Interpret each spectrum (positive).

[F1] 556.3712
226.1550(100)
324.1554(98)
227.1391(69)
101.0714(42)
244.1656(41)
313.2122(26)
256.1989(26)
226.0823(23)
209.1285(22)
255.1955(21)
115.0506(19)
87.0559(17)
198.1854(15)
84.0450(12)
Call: Likely formula C27H49N5O7 ([M+H]+, ion C27H50N5O7+). Class: Carboxylic acids and derivatives. Observed at 2489 s.
Chance of each structure for C27H49N5O7 [M+H]+: CCCCCCCCCC(O)CC(=O)NC(CC(N)=O)C(=O)NC(CCC(N)=O)C(=O)NC(C=O)CC(C)C (0.46) | CC(C)CC(C=O)NC(=O)C(CCC(N)=O)NC(=O)C(CC(N)=O)NC(=O)CCCCCCCCCCCO (0.07) | CCCCCCCCCCC(O)C(=O)NC(CC(N)=O)C(=O)NC(CCC(N)=O)C(=O)NC(C=O)CC(C)C (0.05) | other (0.42)
Fragment ions: m/z 84.0450 C4H6NO+ | m/z 87.0559 C3H7N2O+ | m/z 101.0714 C4H9N2O+ | m/z 115.0506 C4H7N2O2+ | m/z 198.1854 C12H24NO+ | m/z 209.1285 C11H17N2O2+ | m/z 226.0823 C9H12N3O4+ | m/z 226.1550 C11H20N3O2+ | m/z 227.1391 C11H19N2O3+ | m/z 244.1656 C11H22N3O3+ | m/z 255.1955 C15H27O3+ | m/z 324.1554 C15H22N3O5+

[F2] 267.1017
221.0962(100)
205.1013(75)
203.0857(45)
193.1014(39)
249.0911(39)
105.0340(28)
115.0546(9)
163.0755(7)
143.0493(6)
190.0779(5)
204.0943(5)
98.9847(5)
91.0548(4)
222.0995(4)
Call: Ion formula C17H15O3+; adduct and structure open. Class: Dihydrofurans. Observed at 2495 s.
Fragment ions: m/z 91.0548 C7H7+ loss of C10H8O3 | m/z 105.0340 C7H5O+ loss of C10H10O2 | m/z 115.0546 C9H7+ loss of C8H8O3 | m/z 143.0493 C10H7O+ loss of C7H8O2 | m/z 163.0755 C10H11O2+ loss of C7H4O | m/z 193.1014 C15H13+ loss of C2H2O3 | m/z 203.0857 C16H11+ loss of CH2O2 + H2O | m/z 205.1013 C16H13+ loss of CH2O3 | m/z 221.0962 C16H13O+ loss of CH2O2 | m/z 249.0911 C17H13O2+ loss of H2O

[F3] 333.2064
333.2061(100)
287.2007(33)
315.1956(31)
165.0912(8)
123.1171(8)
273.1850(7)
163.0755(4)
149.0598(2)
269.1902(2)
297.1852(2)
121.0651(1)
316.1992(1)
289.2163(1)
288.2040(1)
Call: Ion formula C20H29O4+; adduct and structure open. Observed at 2497 s.
Fragment ions: m/z 121.0651 C8H9O+ | m/z 123.1171 C9H15+ | m/z 149.0598 C9H9O2+ loss of C11H20O2 | m/z 163.0755 C10H11O2+ loss of C10H18O2 | m/z 165.0912 C10H13O2+ loss of C10H16O2 | m/z 269.1902 C19H25O+ loss of CH2O2 + H2O | m/z 273.1850 C18H25O2+ loss of C2H4O2 | m/z 287.2007 C19H27O2+ loss of CH2O2 | m/z 289.2163 C19H29O2+ loss of CO2 | m/z 297.1852 C20H25O2+ loss of 2 H2O | m/z 315.1956 C20H27O3+ loss of H2O | m/z 333.2061 C20H29O4+ precursor

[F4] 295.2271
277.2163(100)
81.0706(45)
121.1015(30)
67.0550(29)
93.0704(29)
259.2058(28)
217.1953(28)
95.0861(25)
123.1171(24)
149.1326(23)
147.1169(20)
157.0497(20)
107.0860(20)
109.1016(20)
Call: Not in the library, but it fragments like 5-[(8aS)-2,5,5,8a-tetramethyl-3-oxo-4a,6,7,8-tetrahydro-4H-naphthalen-1-yl]-3-methylpentanoic acid (CC1=C(CCC(C)CC(=O)O)C2(C)CCCC(C)(C)C2CC1=O) offset by -26.0157 = -C2H2. Likely C18H30O3, observed as [M+H]+. The link is tentative. Observed at 2500 s.
Fragment ions: m/z 67.0550 C5H7+ | m/z 81.0706 C6H9+ | m/z 93.0704 C7H9+ | m/z 95.0861 C7H11+ | m/z 107.0860 C8H11+ loss of C10H20O3 | m/z 109.1016 C8H13+ loss of C10H18O3 | m/z 121.1015 C9H13+ loss of C9H18O3 | m/z 123.1171 C9H15+ loss of C9H16O3 | m/z 147.1169 C11H15+ loss of C7H16O3 | m/z 149.1326 C11H17+ loss of C7H14O3 | m/z 217.1953 C16H25+ loss of C2H6O3 | m/z 259.2058 C18H27O+ loss of 2 H2O | m/z 277.2163 C18H29O2+ loss of H2O

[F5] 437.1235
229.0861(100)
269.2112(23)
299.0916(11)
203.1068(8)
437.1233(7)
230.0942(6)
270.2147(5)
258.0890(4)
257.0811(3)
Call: Ion formula C24H21O8+; adduct and structure open. Observed at 2502 s.
Fragment ions: m/z 203.1068 C13H15O2+ | m/z 229.0861 C14H13O3+ | m/z 299.0916 C17H15O5+ loss of C7H6O3 | m/z 437.1233 C24H21O8+ precursor

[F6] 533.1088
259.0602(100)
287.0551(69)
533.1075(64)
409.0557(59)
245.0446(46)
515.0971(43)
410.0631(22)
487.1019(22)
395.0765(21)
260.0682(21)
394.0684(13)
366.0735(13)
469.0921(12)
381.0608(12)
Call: Ion formula C28H21O11+; adduct and structure open. Observed at 2504 s.
Fragment ions: m/z 245.0446 C13H9O5+ | m/z 259.0602 C14H11O5+ | m/z 260.0682 C14H12O5+• | m/z 287.0551 C15H11O6+ | m/z 366.0735 C20H14O7+• | m/z 381.0608 C20H13O8+ loss of C8H8O3 | m/z 394.0684 C21H14O8+• | m/z 395.0765 C21H15O8+ loss of C7H6O3 | m/z 409.0557 C21H13O9+ loss of C7H8O2 | m/z 410.0631 C21H14O9+• | m/z 469.0921 C27H17O8+ loss of CH2O2 + H2O | m/z 515.0971 C28H19O10+ loss of H2O | m/z 533.1075 C28H21O11+ precursor

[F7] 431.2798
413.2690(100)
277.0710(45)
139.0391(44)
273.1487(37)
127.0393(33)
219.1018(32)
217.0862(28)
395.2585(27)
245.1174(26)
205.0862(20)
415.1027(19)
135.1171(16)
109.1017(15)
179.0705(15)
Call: Ion formula C26H39O5+; adduct and structure open. Observed at 2505 s.
Fragment ions: m/z 109.1017 C8H13+ | m/z 127.0393 C6H7O3+ | m/z 135.1171 C10H15+ | m/z 139.0391 C7H7O3+ | m/z 179.0705 C10H11O3+ | m/z 205.0862 C12H13O3+ | m/z 217.0862 C13H13O3+ | m/z 219.1018 C13H15O3+ | m/z 245.1174 C15H17O3+ loss of C11H22O2 | m/z 273.1487 C17H21O3+ loss of C9H18O2 | m/z 395.2585 C26H35O3+ loss of 2 H2O | m/z 413.2690 C26H37O4+ loss of H2O

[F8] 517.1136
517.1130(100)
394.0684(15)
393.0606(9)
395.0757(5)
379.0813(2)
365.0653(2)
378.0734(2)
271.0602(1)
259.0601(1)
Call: Likely formula C28H20O10 ([M+H]+, ion C28H21O10+). Observed at 2510 s.
Fragment ions: m/z 271.0602 C15H11O5+ | m/z 378.0734 C21H14O7+• | m/z 379.0813 C21H15O7+ loss of C7H6O3 | m/z 393.0606 C21H13O8+ loss of C7H8O2 | m/z 394.0684 C21H14O8+• | m/z 517.1130 C28H21O10+ precursor

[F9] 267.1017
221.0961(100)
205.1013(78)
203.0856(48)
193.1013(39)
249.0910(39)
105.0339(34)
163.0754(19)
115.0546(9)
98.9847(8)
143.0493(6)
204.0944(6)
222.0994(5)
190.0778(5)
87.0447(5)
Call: Ion formula C17H15O3+; adduct and structure open. Class: Dihydrofurans. Observed at 2512 s.
Fragment ions: m/z 87.0447 C4H7O2+ loss of C13H8O | m/z 105.0339 C7H5O+ loss of C10H10O2 | m/z 115.0546 C9H7+ loss of C8H8O3 | m/z 143.0493 C10H7O+ loss of C7H8O2 | m/z 163.0754 C10H11O2+ loss of C7H4O | m/z 193.1013 C15H13+ loss of C2H2O3 | m/z 203.0856 C16H11+ loss of CH2O2 + H2O | m/z 205.1013 C16H13+ loss of CH2O3 | m/z 221.0961 C16H13O+ loss of CH2O2 | m/z 249.0910 C17H13O2+ loss of H2O

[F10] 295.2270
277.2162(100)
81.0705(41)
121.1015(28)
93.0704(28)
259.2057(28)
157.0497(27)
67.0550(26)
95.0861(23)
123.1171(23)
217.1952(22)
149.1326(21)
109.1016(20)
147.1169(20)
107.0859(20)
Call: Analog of FA 18:4; mass difference +18.0106, +H2O. Ion formula C18H31O3+. The link is tentative. Observed at 2516 s.
Fragment ions: m/z 81.0705 C6H9+ | m/z 93.0704 C7H9+ | m/z 95.0861 C7H11+ | m/z 107.0859 C8H11+ loss of C10H20O3 | m/z 109.1016 C8H13+ loss of C10H18O3 | m/z 121.1015 C9H13+ loss of C9H18O3 | m/z 123.1171 C9H15+ loss of C9H16O3 | m/z 147.1169 C11H15+ loss of C7H16O3 | m/z 149.1326 C11H17+ loss of C7H14O3 | m/z 217.1952 C16H25+ loss of C2H6O3 | m/z 259.2057 C18H27O+ loss of 2 H2O | m/z 277.2162 C18H29O2+ loss of H2O

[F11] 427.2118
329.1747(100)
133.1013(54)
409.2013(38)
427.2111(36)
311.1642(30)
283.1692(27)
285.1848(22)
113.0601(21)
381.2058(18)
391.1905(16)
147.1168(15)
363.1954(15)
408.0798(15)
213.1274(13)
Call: Ion formula C25H31O6+; adduct and structure open. Observed at 2518 s.
Fragment ions: m/z 113.0601 C6H9O2+ | m/z 133.1013 C10H13+ | m/z 147.1168 C11H15+ | m/z 213.1274 C15H17O+ | m/z 283.1692 C19H23O2+ loss of C6H8O4 | m/z 311.1642 C20H23O3+ loss of C5H8O3 | m/z 329.1747 C20H25O4+ loss of C5H6O2 | m/z 363.1954 C24H27O3+ loss of CH2O2 + H2O | m/z 391.1905 C25H27O4+ loss of 2 H2O | m/z 409.2013 C25H29O5+ loss of H2O | m/z 427.2111 C25H31O6+ precursor

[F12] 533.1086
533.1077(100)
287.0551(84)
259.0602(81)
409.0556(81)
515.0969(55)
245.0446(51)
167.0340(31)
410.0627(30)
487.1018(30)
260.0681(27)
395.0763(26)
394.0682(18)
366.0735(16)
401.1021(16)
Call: Likely formula C28H20O11 ([M+H]+, ion C28H21O11+). Observed at 2520 s.
Chance of each structure for C28H20O11 [M+H]+: CC1CC(=O)c2c(cc3c(-c4c(O)cc(O)c5c(O)c6c(=O)cc(CO)oc6cc45)c(O)cc(O)c3c2O)O1 (0.16) | other (0.84)
Fragment ions: m/z 167.0340 C8H7O4+ | m/z 245.0446 C13H9O5+ | m/z 259.0602 C14H11O5+ | m/z 260.0681 C14H12O5+• | m/z 287.0551 C15H11O6+ | m/z 366.0735 C20H14O7+• | m/z 394.0682 C21H14O8+• | m/z 395.0763 C21H15O8+ loss of C7H6O3 | m/z 401.1021 C24H17O6+ loss of C4H4O5 | m/z 409.0556 C21H13O9+ loss of C7H8O2 | m/z 533.1077 C28H21O11+ precursor

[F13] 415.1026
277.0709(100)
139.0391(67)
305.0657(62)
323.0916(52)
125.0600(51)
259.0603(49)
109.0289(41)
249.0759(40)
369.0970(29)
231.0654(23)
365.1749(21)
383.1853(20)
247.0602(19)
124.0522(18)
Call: Ion formula C21H19O9+; adduct and structure open. Class: Benzene and substituted derivatives. Observed at 2525 s.
Fragment ions: m/z 109.0289 C6H5O2+ | m/z 124.0522 C7H8O2+• | m/z 125.0600 C7H9O2+ | m/z 139.0391 C7H7O3+ | m/z 231.0654 C13H11O4+ loss of C8H8O5 | m/z 247.0602 C13H11O5+ loss of C8H8O4 | m/z 249.0759 C13H13O5+ loss of C8H6O4 | m/z 259.0603 C14H11O5+ loss of C7H8O4 | m/z 277.0709 C14H13O6+ loss of C7H6O3 | m/z 305.0657 C15H13O7+ loss of C6H6O2 | m/z 323.0916 C19H15O5+ loss of C2H4O4 | m/z 369.0970 C20H17O7+ loss of CH2O2

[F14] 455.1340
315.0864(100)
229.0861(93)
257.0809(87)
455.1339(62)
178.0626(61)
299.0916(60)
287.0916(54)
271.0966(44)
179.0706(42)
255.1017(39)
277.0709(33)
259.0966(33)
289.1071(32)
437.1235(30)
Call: Ion formula C24H23O9+; adduct and structure open. Observed at 2526 s.
Fragment ions: m/z 178.0626 C10H10O3+• | m/z 179.0706 C10H11O3+ | m/z 229.0861 C14H13O3+ | m/z 255.1017 C16H15O3+ | m/z 257.0809 C15H13O4+ loss of C9H10O5 | m/z 259.0966 C15H15O4+ loss of C9H8O5 | m/z 271.0966 C16H15O4+ loss of C8H8O5 | m/z 277.0709 C14H13O6+ loss of C10H10O3 | m/z 287.0916 C16H15O5+ loss of C8H8O4 | m/z 289.1071 C16H17O5+ loss of C8H6O4 | m/z 299.0916 C17H15O5+ loss of C7H8O4 | m/z 315.0864 C17H15O6+ loss of C7H8O3 | m/z 437.1235 C24H21O8+ loss of H2O | m/z 455.1339 C24H23O9+ precursor

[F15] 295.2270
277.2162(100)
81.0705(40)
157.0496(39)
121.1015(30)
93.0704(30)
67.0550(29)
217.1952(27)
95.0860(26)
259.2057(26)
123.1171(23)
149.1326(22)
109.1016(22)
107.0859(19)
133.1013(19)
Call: Ion formula C18H31O3+; adduct and structure open. Observed at 2532 s.
Fragment ions: m/z 67.0550 C5H7+ | m/z 81.0705 C6H9+ | m/z 93.0704 C7H9+ | m/z 95.0860 C7H11+ | m/z 107.0859 C8H11+ loss of C10H20O3 | m/z 109.1016 C8H13+ loss of C10H18O3 | m/z 121.1015 C9H13+ loss of C9H18O3 | m/z 123.1171 C9H15+ loss of C9H16O3 | m/z 133.1013 C10H13+ loss of C8H18O3 | m/z 149.1326 C11H17+ loss of C7H14O3 | m/z 217.1952 C16H25+ loss of C2H6O3 | m/z 259.2057 C18H27O+ loss of 2 H2O | m/z 277.2162 C18H29O2+ loss of H2O

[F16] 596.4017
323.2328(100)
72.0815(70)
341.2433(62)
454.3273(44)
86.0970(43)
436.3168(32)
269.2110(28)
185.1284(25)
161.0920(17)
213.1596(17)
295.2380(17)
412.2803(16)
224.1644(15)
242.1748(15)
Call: Likely formula C30H53N5O7 ([M+H]+, ion C30H54N5O7+). Class: Peptidomimetics. Observed at 2544 s.
Fragment ions: m/z 72.0815 C4H10N+ | m/z 86.0970 C5H12N+ | m/z 161.0920 C6H13N2O3+ | m/z 185.1284 C9H17N2O2+ | m/z 213.1596 C11H21N2O2+ | m/z 224.1644 C13H22NO2+ | m/z 323.2328 C16H29N5O2+• | m/z 341.2433 C16H31N5O3+•

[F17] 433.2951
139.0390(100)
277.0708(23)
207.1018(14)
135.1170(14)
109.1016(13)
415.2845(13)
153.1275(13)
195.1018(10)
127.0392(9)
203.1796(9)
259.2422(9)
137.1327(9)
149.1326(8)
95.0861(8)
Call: Ion formula C26H41O5+; adduct and structure open. Class: Prenol lipids. Observed at 2556 s.
Fragment ions: m/z 95.0861 C7H11+ | m/z 109.1016 C8H13+ | m/z 127.0392 C6H7O3+ | m/z 135.1170 C10H15+ | m/z 137.1327 C10H17+ | m/z 139.0390 C7H7O3+ | m/z 149.1326 C11H17+ | m/z 153.1275 C10H17O+ | m/z 195.1018 C11H15O3+ | m/z 203.1796 C15H23+ | m/z 207.1018 C12H15O3+ | m/z 259.2422 C19H31+ loss of C7H10O5 | m/z 415.2845 C26H39O4+ loss of H2O

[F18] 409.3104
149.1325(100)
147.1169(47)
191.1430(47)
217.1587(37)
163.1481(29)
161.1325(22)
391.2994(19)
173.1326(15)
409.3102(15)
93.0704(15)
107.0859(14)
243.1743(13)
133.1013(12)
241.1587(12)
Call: Ion formula C28H41O2+; adduct and structure open. Observed at 2557 s.
Fragment ions: m/z 93.0704 C7H9+ | m/z 107.0859 C8H11+ | m/z 133.1013 C10H13+ | m/z 147.1169 C11H15+ | m/z 149.1325 C11H17+ | m/z 161.1325 C12H17+ | m/z 163.1481 C12H19+ | m/z 173.1326 C13H17+ | m/z 191.1430 C13H19O+ | m/z 217.1587 C15H21O+ loss of C13H20O | m/z 241.1587 C17H21O+ loss of C11H20O | m/z 243.1743 C17H23O+ loss of C11H18O | m/z 409.3102 C28H41O2+ precursor

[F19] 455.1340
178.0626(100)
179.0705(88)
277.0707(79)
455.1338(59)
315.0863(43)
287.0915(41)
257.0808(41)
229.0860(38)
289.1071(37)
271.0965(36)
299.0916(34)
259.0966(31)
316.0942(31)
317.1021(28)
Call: Ion formula C24H23O9+; adduct and structure open. Observed at 2558 s.
Fragment ions: m/z 178.0626 C10H10O3+• | m/z 179.0705 C10H11O3+ | m/z 229.0860 C14H13O3+ | m/z 257.0808 C15H13O4+ loss of C9H10O5 | m/z 259.0966 C15H15O4+ loss of C9H8O5 | m/z 271.0965 C16H15O4+ loss of C8H8O5 | m/z 277.0707 C14H13O6+ loss of C10H10O3 | m/z 287.0915 C16H15O5+ loss of C8H8O4 | m/z 289.1071 C16H17O5+ loss of C8H6O4 | m/z 299.0916 C17H15O5+ loss of C7H8O4 | m/z 315.0863 C17H15O6+ loss of C7H8O3 | m/z 316.0942 C17H16O6+• | m/z 317.1021 C17H17O6+ loss of C7H6O3 | m/z 455.1338 C24H23O9+ precursor

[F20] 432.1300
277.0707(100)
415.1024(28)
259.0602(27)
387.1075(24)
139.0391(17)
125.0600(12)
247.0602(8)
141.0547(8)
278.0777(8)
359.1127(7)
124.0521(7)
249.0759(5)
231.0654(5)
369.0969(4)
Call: Likely formula C21H18O9 ([M+NH4]+, ion C21H22NO9+). Observed at 2563 s.
Fragment ions: m/z 125.0600 C7H9O2+ | m/z 139.0391 C7H7O3+ | m/z 141.0547 C7H9O3+ | m/z 231.0654 C13H11O4+ | m/z 247.0602 C13H11O5+ loss of C8H11NO4 | m/z 249.0759 C13H13O5+ loss of C8H9NO4 | m/z 259.0602 C14H11O5+ loss of C7H11NO4 | m/z 277.0707 C14H13O6+ loss of C7H9NO3 | m/z 359.1127 C19H19O7+ loss of C2H3NO2 | m/z 369.0969 C20H17O7+ loss of CH5NO2 | m/z 387.1075 C20H19O8+ loss of CH3NO | m/z 415.1024 C21H19O9+ loss of NH3

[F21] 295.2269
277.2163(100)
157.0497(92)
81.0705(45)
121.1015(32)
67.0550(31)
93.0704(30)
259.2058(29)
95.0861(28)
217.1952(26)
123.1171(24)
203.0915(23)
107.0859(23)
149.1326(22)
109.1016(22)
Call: Ion formula C18H31O3+; adduct and structure open. Observed at 2566 s.
Fragment ions: m/z 67.0550 C5H7+ | m/z 81.0705 C6H9+ | m/z 93.0704 C7H9+ | m/z 95.0861 C7H11+ | m/z 107.0859 C8H11+ loss of C10H20O3 | m/z 109.1016 C8H13+ loss of C10H18O3 | m/z 121.1015 C9H13+ loss of C9H18O3 | m/z 123.1171 C9H15+ loss of C9H16O3 | m/z 149.1326 C11H17+ loss of C7H14O3 | m/z 217.1952 C16H25+ loss of C2H6O3 | m/z 259.2058 C18H27O+ loss of 2 H2O | m/z 277.2163 C18H29O2+ loss of H2O

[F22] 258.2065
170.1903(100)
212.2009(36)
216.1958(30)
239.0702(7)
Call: Likely formula C14H27NO3 ([M+H]+, ion C14H28NO3+). Class: Carboxylic acids and derivatives. Observed at 2568 s.
Chance of each structure for C14H27NO3 [M+H]+: 2-acetamidododecanoic acid, CCCCCCCCCCC(NC(C)=O)C(=O)O (0.43) | other (0.57)
Fragment ions: m/z 170.1903 C11H24N+ loss of C3H4O3 | m/z 212.2009 C13H26NO+ loss of CH2O2 | m/z 216.1958 C12H26NO2+ loss of C2H2O

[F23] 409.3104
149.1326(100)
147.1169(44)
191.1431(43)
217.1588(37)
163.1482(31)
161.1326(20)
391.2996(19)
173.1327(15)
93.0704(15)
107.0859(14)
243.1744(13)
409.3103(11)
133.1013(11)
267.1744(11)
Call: Ion formula C28H41O2+; adduct and structure open. Observed at 2572 s.
Fragment ions: m/z 93.0704 C7H9+ | m/z 107.0859 C8H11+ | m/z 133.1013 C10H13+ | m/z 147.1169 C11H15+ | m/z 149.1326 C11H17+ | m/z 161.1326 C12H17+ | m/z 163.1482 C12H19+ | m/z 173.1327 C13H17+ | m/z 191.1431 C13H19O+ | m/z 217.1588 C15H21O+ loss of C13H20O | m/z 243.1744 C17H23O+ loss of C11H18O | m/z 267.1744 C19H23O+ loss of C9H18O | m/z 391.2996 C28H39O+ loss of H2O | m/z 409.3103 C28H41O2+ precursor

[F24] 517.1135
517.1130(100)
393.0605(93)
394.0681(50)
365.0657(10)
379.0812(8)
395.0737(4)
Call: Likely formula C28H20O10 ([M+H]+, ion C28H21O10+). Observed at 2576 s.
Fragment ions: m/z 365.0657 C20H13O7+ loss of C8H8O3 | m/z 379.0812 C21H15O7+ loss of C7H6O3 | m/z 393.0605 C21H13O8+ loss of C7H8O2 | m/z 517.1130 C28H21O10+ precursor

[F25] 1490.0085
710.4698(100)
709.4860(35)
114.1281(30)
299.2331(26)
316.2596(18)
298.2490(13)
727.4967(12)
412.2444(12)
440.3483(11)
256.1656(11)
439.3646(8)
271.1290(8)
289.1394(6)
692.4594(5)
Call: No annotation. Observed at 2579 s.

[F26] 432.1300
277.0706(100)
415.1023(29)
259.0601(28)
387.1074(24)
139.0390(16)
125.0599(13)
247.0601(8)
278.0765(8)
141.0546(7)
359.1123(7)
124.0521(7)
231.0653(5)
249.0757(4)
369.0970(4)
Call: Likely formula C21H18O9 ([M+NH4]+, ion C21H22NO9+). Observed at 2581 s.
Fragment ions: m/z 125.0599 C7H9O2+ | m/z 139.0390 C7H7O3+ | m/z 141.0546 C7H9O3+ | m/z 231.0653 C13H11O4+ | m/z 247.0601 C13H11O5+ loss of C8H11NO4 | m/z 249.0757 C13H13O5+ loss of C8H9NO4 | m/z 259.0601 C14H11O5+ loss of C7H11NO4 | m/z 277.0706 C14H13O6+ loss of C7H9NO3 | m/z 369.0970 C20H17O7+ loss of CH5NO2 | m/z 387.1074 C20H19O8+ loss of CH3NO | m/z 415.1023 C21H19O9+ loss of NH3

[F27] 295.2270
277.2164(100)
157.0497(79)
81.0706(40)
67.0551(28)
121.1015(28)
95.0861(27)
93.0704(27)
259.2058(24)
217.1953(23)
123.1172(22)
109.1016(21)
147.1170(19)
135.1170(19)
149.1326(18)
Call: Ion formula C18H31O3+; adduct and structure open. Observed at 2582 s.
Fragment ions: m/z 67.0551 C5H7+ | m/z 81.0706 C6H9+ | m/z 93.0704 C7H9+ | m/z 95.0861 C7H11+ | m/z 109.1016 C8H13+ loss of C10H18O3 | m/z 121.1015 C9H13+ loss of C9H18O3 | m/z 123.1172 C9H15+ loss of C9H16O3 | m/z 135.1170 C10H15+ loss of C8H16O3 | m/z 147.1170 C11H15+ loss of C7H16O3 | m/z 149.1326 C11H17+ loss of C7H14O3 | m/z 217.1953 C16H25+ loss of C2H6O3 | m/z 259.2058 C18H27O+ loss of 2 H2O | m/z 277.2164 C18H29O2+ loss of H2O

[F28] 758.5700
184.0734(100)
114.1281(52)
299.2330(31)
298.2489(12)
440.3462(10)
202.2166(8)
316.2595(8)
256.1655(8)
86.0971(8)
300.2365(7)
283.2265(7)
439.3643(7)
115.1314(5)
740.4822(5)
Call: [M+H]+ of PC 34:2, C42H80NO8P (rule-based lipid annotation). Observed at 2586 s.
Fragment ions: m/z 86.0971 C5H12N+ | m/z 114.1281 C7H16N+ | m/z 184.0734 C5H15NO4P+ | m/z 202.2166 C12H28NO+

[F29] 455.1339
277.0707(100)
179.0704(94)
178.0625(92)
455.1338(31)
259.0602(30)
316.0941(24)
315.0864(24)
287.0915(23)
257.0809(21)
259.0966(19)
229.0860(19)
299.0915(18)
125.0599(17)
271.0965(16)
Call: Ion formula C24H23O9+; adduct and structure open. Observed at 2589 s.
Fragment ions: m/z 125.0599 C7H9O2+ | m/z 178.0625 C10H10O3+• | m/z 179.0704 C10H11O3+ | m/z 229.0860 C14H13O3+ | m/z 257.0809 C15H13O4+ loss of C9H10O5 | m/z 259.0602 C14H11O5+ loss of C10H12O4 | m/z 259.0966 C15H15O4+ loss of C9H8O5 | m/z 271.0965 C16H15O4+ loss of C8H8O5 | m/z 277.0707 C14H13O6+ loss of C10H10O3 | m/z 287.0915 C16H15O5+ loss of C8H8O4 | m/z 299.0915 C17H15O5+ loss of C7H8O4 | m/z 315.0864 C17H15O6+ loss of C7H8O3 | m/z 316.0941 C17H16O6+• | m/z 455.1338 C24H23O9+ precursor

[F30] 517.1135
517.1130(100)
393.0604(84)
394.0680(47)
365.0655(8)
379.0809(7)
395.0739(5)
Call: Likely formula C28H20O10 ([M+H]+, ion C28H21O10+). Observed at 2592 s.
Fragment ions: m/z 365.0655 C20H13O7+ loss of C8H8O3 | m/z 393.0604 C21H13O8+ loss of C7H8O2 | m/z 517.1130 C28H21O10+ precursor

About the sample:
Species: Aspergillus nidulans
Mass spectrometer: Q Exactive
Preparation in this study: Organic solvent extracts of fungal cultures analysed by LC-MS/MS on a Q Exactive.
Study design: Aspergillus nidulans wild type is compared with a strain in which the histone deacetylase RpdA is knocked down, to see how HDAC loss changes the secondary metabolome. Three biological replicates of each strain were extracted with organic solvent.
Run details: strain: FGSC A4; genotype: rpdA knockdown; extract: organic solvent extract
Project: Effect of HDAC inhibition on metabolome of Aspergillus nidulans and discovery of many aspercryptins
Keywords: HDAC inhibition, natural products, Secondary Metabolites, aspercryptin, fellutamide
